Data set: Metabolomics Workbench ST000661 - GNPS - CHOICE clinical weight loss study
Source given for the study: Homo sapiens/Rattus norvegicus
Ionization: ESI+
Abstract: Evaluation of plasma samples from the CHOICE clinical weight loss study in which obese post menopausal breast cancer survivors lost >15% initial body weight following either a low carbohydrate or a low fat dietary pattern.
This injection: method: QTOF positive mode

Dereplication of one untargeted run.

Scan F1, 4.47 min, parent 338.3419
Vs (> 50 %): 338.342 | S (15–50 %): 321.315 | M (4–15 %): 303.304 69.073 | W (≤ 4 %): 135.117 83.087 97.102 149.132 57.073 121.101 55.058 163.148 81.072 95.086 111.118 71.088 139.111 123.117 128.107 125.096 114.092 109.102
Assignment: Composition C22H44NO+; not identified further.
Fragment ions: 95.086 = C7H11+; 97.102 = C7H13+; 109.102 = C8H13+; 111.118 = C8H15+; 114.092 = C6H12NO+; 121.101 = C9H13+; 123.117 = C9H15+; 125.096 = C8H13O+; 128.107 = C7H14NO+; 135.117 = C10H15+; 139.111 = C9H15O+; 149.132 = C11H17+; 163.148 = C12H19+; 303.304 = C22H39+; 321.315 = C22H41O+; 338.342 = C22H44NO+ (precursor)

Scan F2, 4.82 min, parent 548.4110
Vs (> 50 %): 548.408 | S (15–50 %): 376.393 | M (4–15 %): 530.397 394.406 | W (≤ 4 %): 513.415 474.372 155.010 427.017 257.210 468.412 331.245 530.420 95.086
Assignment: Level 4: C36H54NO3+.
Fragment ions: 257.210 = C15H29O3+; 474.372 = C33H48NO+; 530.397 = C36H52NO2+; 548.408 = C36H54NO3+ (precursor)

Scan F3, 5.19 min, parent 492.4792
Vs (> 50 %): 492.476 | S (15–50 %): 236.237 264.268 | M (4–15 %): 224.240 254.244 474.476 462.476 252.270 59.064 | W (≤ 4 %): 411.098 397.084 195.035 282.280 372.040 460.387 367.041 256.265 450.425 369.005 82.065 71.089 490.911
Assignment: Formula only (level 4): ion C32H62NO2+; adduct uncertain.
Fragment ions: 236.237 = C16H30N+; 264.268 = C18H34N+; 282.280 = C18H36NO+; 492.476 = C32H62NO2+ (precursor)

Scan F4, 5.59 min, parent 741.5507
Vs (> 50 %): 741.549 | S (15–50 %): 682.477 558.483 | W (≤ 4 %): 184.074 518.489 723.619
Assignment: Likely formula C39H79N2O7P ([M+Na]+, ion C39H79N2NaO7P+).
Fragment ions: 518.489 = C32H65NNaO2+; 682.477 = C36H70NNaO7P+; 741.549 = C39H79N2NaO7P+ (precursor)

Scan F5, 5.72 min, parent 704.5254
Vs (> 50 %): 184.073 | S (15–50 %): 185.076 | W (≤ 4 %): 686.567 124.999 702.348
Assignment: [M+H]+ of PC 30:1, C38H74NO8P (rule-based lipid annotation).
Fragment ions: 184.073 = C5H15NO4P+

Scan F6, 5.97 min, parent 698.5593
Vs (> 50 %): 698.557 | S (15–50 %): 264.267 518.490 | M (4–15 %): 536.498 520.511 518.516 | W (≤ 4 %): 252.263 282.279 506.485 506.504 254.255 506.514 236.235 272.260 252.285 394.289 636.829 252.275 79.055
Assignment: Level 3: HexCer 18:1;O2/16:1 | C40H75NO8 | [M+H]+.
Fragment ions: 272.260 = C16H34NO2+; 282.279 = C18H36NO+; 520.511 = C34H66NO2+; 536.498 = C38H64O+•; 698.557 = C40H76NO8+ (precursor)

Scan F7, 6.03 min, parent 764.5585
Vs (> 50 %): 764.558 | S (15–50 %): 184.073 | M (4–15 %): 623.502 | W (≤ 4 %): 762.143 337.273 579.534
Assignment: Lipid: PC O-36:6 (C44H78NO7P, [M+H]+). Only the total of carbons and double bonds is known.
Fragment ions: 184.073 = C5H15NO4P+; 764.558 = C44H79NO7P+ (precursor)

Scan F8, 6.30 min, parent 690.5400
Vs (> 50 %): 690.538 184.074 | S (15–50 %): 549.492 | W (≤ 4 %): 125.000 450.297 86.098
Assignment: [M+H]+ of PC O-30:1, C38H76NO7P (rule-based lipid annotation).
Fragment ions: 125.000 = C2H6O4P+; 184.074 = C5H15NO4P+; 690.538 = C38H77NO7P+ (precursor)

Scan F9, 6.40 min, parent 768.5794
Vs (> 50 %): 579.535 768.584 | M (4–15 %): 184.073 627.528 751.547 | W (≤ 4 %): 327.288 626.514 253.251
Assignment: phosphatidylglycerol (or its isomer BMP); PG 34:0; C40H79O10P; [M+NH4]+.
Fragment ions: 579.535 = C37H71O4+; 751.547 = C40H80O10P+; 768.584 = C40H83NO10P+ (precursor)

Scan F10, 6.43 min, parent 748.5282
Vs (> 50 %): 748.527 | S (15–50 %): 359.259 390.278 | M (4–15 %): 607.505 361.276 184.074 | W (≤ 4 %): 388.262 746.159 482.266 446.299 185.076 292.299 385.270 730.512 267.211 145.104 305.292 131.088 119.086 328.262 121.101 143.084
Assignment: Composition C43H75NO7P+; not identified further.
Fragment ions: 184.074 = C5H15NO4P+; 292.299 = C20H38N+; 359.259 = C23H35O3+; 361.276 = C23H37O3+; 385.270 = C18H42O6P+; 482.266 = C25H41NO6P+; 748.527 = C43H75NO7P+ (precursor)

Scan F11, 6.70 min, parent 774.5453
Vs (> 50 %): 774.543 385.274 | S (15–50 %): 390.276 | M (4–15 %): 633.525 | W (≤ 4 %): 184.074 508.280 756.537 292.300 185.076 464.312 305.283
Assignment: Composition C45H77NO7P+; not identified further.
Fragment ions: 184.074 = C5H15NO4P+; 390.276 = C20H41NO4P+; 508.280 = C27H43NO6P+; 633.525 = C43H69O3+; 774.543 = C45H77NO7P+ (precursor)

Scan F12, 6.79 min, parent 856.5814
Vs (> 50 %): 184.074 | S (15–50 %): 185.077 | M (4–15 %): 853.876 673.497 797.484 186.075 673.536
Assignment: Composition C48H84NNaO8P+; not identified further. Likely class: Glycerophospholipids. Another ion of the same compound would help confirm this.
Fragment ions: 186.075 = C6H13NNaO4+

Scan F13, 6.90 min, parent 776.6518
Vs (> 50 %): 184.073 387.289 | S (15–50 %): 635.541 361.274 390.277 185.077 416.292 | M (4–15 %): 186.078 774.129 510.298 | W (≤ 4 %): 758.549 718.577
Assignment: Level 3: PC O-36:0 | C44H90NO7P | [M+H]+.
Fragment ions: 184.073 = C5H15NO4P+; 361.274 = C23H37O3+; 387.289 = C25H39O3+; 390.277 = C20H41NO4P+; 416.292 = C22H43NO4P+; 635.541 = C36H76O6P+

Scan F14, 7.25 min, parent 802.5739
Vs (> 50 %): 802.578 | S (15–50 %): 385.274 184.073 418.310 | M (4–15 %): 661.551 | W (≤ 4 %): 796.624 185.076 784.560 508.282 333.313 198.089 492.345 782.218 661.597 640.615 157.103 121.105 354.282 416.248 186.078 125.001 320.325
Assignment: Composition C47H81NO7P+; not identified further.
Fragment ions: 184.073 = C5H15NO4P+; 198.089 = C6H17NO4P+; 385.274 = C25H37O3+; 508.282 = C27H43NO6P+; 802.578 = C47H81NO7P+ (precursor)

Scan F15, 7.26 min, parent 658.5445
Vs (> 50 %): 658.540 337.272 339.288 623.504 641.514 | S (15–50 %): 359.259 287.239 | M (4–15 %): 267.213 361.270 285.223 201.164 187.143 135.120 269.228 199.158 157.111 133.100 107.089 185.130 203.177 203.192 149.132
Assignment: Best ion formula, uncertain: C41H72NO5+.
Fragment ions: 149.132 = C11H17+; 201.164 = C15H21+; 285.223 = C20H29O+; 337.272 = C21H37O3+; 339.288 = C21H39O3+; 359.259 = C23H35O3+; 623.504 = C41H67O4+; 641.514 = C41H69O5+; 658.540 = C41H72NO5+ (precursor)

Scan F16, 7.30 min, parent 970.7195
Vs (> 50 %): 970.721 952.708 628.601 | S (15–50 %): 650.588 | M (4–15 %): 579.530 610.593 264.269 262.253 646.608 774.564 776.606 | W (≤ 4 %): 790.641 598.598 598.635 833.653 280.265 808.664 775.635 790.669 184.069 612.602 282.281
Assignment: Likely formula C54H99NO13 ([M+H]+, ion C54H100NO13+).
Fragment ions: 262.253 = C18H32N+; 264.269 = C18H34N+; 610.593 = C42H76NO+; 776.606 = C46H82NO8+; 952.708 = C54H98NO12+; 970.721 = C54H100NO13+ (precursor)

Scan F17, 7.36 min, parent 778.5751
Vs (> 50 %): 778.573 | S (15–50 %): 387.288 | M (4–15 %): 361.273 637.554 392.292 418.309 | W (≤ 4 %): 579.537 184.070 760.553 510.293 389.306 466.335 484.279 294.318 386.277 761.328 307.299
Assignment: Composition C45H81NO7P+; not identified further.
Fragment ions: 361.273 = C23H37O3+; 387.288 = C25H39O3+; 389.306 = C25H41O3+; 392.292 = C20H43NO4P+; 579.537 = C37H71O4+; 778.573 = C45H81NO7P+ (precursor)

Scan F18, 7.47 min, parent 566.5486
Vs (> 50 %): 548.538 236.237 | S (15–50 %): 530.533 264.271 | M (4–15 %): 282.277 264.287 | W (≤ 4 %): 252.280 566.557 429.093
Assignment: Likely formula C36H71NO3 ([M+H]+, ion C36H72NO3+).
Fragment ions: 236.237 = C16H30N+; 548.538 = C36H70NO2+; 566.557 = C36H72NO3+ (precursor)

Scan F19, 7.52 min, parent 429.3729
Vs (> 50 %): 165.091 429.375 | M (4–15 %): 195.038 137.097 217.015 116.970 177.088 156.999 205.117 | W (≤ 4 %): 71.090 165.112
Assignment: Composition C29H49O2+; not identified further.
Fragment ions: 137.097 = C9H13O+; 165.091 = C10H13O2+; 429.375 = C29H49O2+ (precursor)

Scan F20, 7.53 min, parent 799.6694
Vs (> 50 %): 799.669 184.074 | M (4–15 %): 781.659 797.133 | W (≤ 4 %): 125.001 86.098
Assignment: sphingomyelin; SM 41:2;O2; C46H91N2O6P; [M+H]+.
Fragment ions: 125.001 = C2H6O4P+; 184.074 = C5H15NO4P+; 781.659 = C46H90N2O5P+; 799.669 = C46H92N2O6P+ (precursor)

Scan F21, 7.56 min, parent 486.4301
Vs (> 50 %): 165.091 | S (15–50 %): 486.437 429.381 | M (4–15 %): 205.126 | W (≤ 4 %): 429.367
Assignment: Composition C32H56NO2+; not identified further.
Fragment ions: 165.091 = C10H13O2+

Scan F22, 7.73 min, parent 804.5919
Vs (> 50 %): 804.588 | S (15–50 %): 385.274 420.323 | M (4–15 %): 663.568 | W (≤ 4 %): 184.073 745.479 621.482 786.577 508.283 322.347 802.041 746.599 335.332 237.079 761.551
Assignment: Composition C47H83NO7P+; not identified further.
Fragment ions: 184.073 = C5H15NO4P+; 420.323 = C22H47NO4P+; 508.283 = C27H43NO6P+; 786.577 = C47H81NO6P+; 804.588 = C47H83NO7P+ (precursor)

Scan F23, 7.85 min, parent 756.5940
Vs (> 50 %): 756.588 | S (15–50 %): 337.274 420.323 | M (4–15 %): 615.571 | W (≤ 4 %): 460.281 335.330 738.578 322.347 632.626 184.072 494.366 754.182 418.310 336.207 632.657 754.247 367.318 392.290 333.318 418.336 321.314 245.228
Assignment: Likely formula C43H82NO7P ([M+H]+, ion C43H83NO7P+). Likely class: Glycerophospholipids.
Fragment ions: 335.330 = C23H43O+; 337.274 = C21H37O3+; 420.323 = C22H47NO4P+; 460.281 = C23H43NO6P+; 615.571 = C41H75O3+; 738.578 = C43H81NO6P+; 756.588 = C43H83NO7P+ (precursor)

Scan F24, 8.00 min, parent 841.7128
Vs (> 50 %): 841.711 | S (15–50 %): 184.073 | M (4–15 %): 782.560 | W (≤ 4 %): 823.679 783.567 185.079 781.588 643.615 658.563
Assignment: SM 44:2;O2, C49H97N2O6P, [M+H]+; sphingomyelin by its class-specific fragments. Only the total of carbons and double bonds is known.
Fragment ions: 184.073 = C5H15NO4P+; 841.711 = C49H98N2O6P+ (precursor)

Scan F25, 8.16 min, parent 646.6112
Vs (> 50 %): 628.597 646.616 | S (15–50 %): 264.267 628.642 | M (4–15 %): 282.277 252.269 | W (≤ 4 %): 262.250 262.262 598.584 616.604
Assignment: [M+H]+ of Cer 18:1;O2/24:2, C42H79NO3 (rule-based lipid annotation). Double-bond positions are not determined.
Fragment ions: 252.269 = C17H34N+; 264.267 = C18H34N+; 646.616 = C42H80NO3+ (precursor)
